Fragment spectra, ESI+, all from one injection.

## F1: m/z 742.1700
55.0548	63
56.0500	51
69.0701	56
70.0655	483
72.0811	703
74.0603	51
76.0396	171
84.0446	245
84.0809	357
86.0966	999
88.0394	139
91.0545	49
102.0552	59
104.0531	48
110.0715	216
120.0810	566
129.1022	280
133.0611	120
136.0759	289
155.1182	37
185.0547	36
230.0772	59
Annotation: Not annotated. RT = 5.1 min

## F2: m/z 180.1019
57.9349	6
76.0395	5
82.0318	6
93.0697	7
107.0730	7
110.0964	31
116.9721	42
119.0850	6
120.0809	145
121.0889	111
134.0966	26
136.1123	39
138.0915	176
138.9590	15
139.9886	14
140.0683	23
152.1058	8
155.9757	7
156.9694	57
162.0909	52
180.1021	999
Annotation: The ion is C10H14NO2+. (p = 0.95). RT = 5.1 min.
Annotated peaks: 180.1021 precursor; 162.0909 C10H12NO+; 138.0915 C8H12NO+; 136.1123 C9H14N+; 134.0966 C9H12N+; 121.0889 C8H11N+•; 120.0809 C8H10N+; 110.0964 C7H12N+

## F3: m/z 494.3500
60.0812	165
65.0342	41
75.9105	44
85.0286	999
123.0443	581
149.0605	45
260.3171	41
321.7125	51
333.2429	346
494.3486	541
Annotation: Fragments are those of a acylcarnitine. Mass fits CAR 21:4;O2, C28H47NO6, as [M+H]+. RT = 5.1 min.
Annotated peaks: 494.3486 precursor; 333.2429 C21H33O3+; 149.0605 C9H9O2+; 123.0443 C7H7O2+; 85.0286 C4H5O2+; 60.0812 C3H10N+

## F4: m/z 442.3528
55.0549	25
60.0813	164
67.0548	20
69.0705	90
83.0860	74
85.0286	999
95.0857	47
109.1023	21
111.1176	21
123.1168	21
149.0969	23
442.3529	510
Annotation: [M+H]+ of CAR 18:1;O, C25H47NO5 (rule-based lipid annotation). RT = 5.2 min.
Annotated peaks: 442.3529 precursor; 95.0857 C7H11+; 85.0286 C4H5O2+; 83.0860 C6H11+; 69.0705 C5H9+; 60.0813 C3H10N+

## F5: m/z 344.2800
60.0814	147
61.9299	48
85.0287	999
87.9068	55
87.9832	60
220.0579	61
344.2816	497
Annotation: The ion is C19H38NO4+. (p = 0.99). RT = 5.3 min.
Annotated peaks: 344.2816 precursor; 85.0287 C4H5O2+; 60.0814 C3H10N+

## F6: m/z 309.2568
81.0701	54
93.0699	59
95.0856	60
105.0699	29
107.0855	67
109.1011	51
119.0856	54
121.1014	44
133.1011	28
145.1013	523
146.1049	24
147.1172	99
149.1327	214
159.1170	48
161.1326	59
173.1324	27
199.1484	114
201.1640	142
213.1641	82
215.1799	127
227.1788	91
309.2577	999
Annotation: The ion is C23H33+. Possibly formed in the source. (p = 0.97). RT = 5.3 min.
Annotated peaks: 309.2577 precursor; 227.1788 C17H23+; 215.1799 C16H23+; 213.1641 C16H21+; 201.1640 C15H21+; 199.1484 C15H19+; 173.1324 C13H17+; 161.1326 C12H17+; 159.1170 C12H15+; 149.1327 C11H17+; 147.1172 C11H15+; 145.1013 C11H13+; 133.1011 C10H13+; 121.1014 C9H13+; 119.0856 C9H11+; 109.1011 C8H13+; 107.0855 C8H11+; 105.0699 C8H9+; 95.0856 C7H11+; 93.0699 C7H9+; 81.0701 C6H9+

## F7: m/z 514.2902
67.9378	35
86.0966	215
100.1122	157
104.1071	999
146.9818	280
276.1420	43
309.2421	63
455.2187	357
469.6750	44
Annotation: [M+Na]+ of LPC 16:2, C24H46NO7P. (p = 0.98). RT = 5.4 min.
Annotated peaks: 455.2187 C21H37NaO7P+; 309.2421 C19H33O3+; 146.9818 C2H5NaO4P+; 104.1071 C5H14NO+; 100.1122 C6H14N+; 86.0966 C5H12N+

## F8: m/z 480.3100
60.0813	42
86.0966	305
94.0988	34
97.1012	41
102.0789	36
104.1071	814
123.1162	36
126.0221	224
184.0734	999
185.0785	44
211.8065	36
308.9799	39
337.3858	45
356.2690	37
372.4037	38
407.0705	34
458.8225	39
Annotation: [M+H]+ of LPC 15:1, C23H46NO7P (rule-based lipid annotation). RT = 5.5 min.
Annotated peaks: 184.0734 C5H15NO4P+; 104.1071 C5H14NO+; 97.1012 C7H13+; 86.0966 C5H12N+; 60.0813 C3H10N+

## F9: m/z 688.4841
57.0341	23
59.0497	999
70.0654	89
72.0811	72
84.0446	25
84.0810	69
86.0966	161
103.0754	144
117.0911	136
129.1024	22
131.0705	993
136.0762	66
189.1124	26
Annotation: C33H70NO13+; most likely C33H66O13 as [M+NH4]+. No structure assigned. (p = 0.96). RT = 5.5 min.
Annotated peaks: 131.0705 C6H11O3+; 117.0911 C6H13O2+; 103.0754 C5H11O2+; 59.0497 C3H7O+
Chance of each structure for C33H66O13 [M+NH4]+: CC(O)COC(C)COC(C)COC(C)COC(C)COC(C)COC(C)COC(C)COC(C)COC(C)COC(C)C(=O)O (in silico) 10%; CC(O)COC(C)COC(C)COC(C)COC(C)COC(C)COC(C)COC(C)COC(C)COC(C)COCCC(=O)O 8%; not listed 82%

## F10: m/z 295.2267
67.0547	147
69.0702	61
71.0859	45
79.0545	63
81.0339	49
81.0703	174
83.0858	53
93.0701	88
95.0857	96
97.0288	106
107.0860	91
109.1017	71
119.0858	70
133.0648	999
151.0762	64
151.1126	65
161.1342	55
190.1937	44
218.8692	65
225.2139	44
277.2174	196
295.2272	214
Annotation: The ion is C18H31O3+. (p = 1.00). RT = 5.5 min.
Annotated peaks: 295.2272 precursor; 277.2174 C18H29O2+; 151.1126 C10H15O+; 151.0762 C9H11O2+; 133.0648 C9H9O+; 119.0858 C9H11+; 109.1017 C8H13+; 107.0860 C8H11+; 97.0288 C5H5O2+; 95.0857 C7H11+; 93.0701 C7H9+; 83.0858 C6H11+; 81.0703 C6H9+; 81.0339 C5H5O+; 79.0545 C6H7+; 71.0859 C5H11+; 69.0702 C5H9+; 67.0547 C5H7+

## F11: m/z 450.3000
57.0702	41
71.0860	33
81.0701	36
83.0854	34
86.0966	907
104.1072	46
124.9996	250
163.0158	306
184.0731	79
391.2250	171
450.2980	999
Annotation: The ion is C22H45NO6P+. (p = 0.98). RT = 5.6 min.
Annotated peaks: 450.2980 precursor; 391.2250 C19H36O6P+; 184.0731 C5H15NO4P+; 163.0158 C5H8O4P+; 124.9996 C2H6O4P+; 104.1072 C5H14NO+; 86.0966 C5H12N+; 57.0702 C4H9+

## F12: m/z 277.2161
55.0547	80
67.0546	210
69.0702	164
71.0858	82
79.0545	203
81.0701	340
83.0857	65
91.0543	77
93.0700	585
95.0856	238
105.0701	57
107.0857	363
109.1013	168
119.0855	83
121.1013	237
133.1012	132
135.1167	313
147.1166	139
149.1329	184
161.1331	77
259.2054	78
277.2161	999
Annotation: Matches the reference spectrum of FA 18:3;O: C18H30O3, ion [M+H-H2O]+. RT = 5.6 min.
Annotated peaks: 277.2161 precursor; 259.2054 C18H27O+; 161.1331 C12H17+; 149.1329 C11H17+; 147.1166 C11H15+; 135.1167 C10H15+; 133.1012 C10H13+; 121.1013 C9H13+; 119.0855 C9H11+; 109.1013 C8H13+; 107.0857 C8H11+; 105.0701 C8H9+; 95.0856 C7H11+; 93.0700 C7H9+; 91.0543 C7H7+; 83.0857 C6H11+; 81.0701 C6H9+; 79.0545 C6H7+; 69.0702 C5H9+; 67.0546 C5H7+; 55.0547 C4H7+

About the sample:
Sample origin: Mus musculus
Mass spectrometer: Q Exactive
Preparation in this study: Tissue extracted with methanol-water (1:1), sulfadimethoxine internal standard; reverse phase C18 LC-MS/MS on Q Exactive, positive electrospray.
Extract: methanol-water (1:1)
Method: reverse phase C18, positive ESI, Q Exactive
Material: colon
Study: ABX 3D Mouse Plates 1-16
Keywords: 3DMouse
